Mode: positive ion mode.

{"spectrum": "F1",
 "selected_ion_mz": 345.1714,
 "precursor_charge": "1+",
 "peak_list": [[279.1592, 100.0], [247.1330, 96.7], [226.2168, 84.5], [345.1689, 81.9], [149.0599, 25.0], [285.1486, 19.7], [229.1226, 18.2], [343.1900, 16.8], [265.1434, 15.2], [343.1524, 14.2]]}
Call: Ion formula C20H25O5+; adduct and structure open. RT 517 s.
Peak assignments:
345.1689: C20H25O5+ precursor
285.1486: C18H21O3+ loss of C2H4O2
279.1592: C16H23O4+ loss of C4H2O
265.1434: C15H21O4+ loss of C5H4O
247.1330: C15H19O3+ loss of C5H6O2
229.1226: C15H17O2+ loss of C5H8O3
149.0599: C9H9O2+ loss of C11H16O3

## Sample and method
Listed for the study as a whole: Synechococcus, environmental samples
Acquired on: Q Exactive HF-X
Preparation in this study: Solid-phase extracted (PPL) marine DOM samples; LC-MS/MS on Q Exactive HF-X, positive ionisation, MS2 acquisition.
Study design: Interlaboratory comparison of LC-MS analysis of marine dissolved organic matter and algal extracts. Runs are replicate injections of DOM samples and blanks from one lab in positive mode.
Method: positive mode, MS2, Q Exactive HF-X
Title: DOM Interlab-LCMS 2021 - lab 18
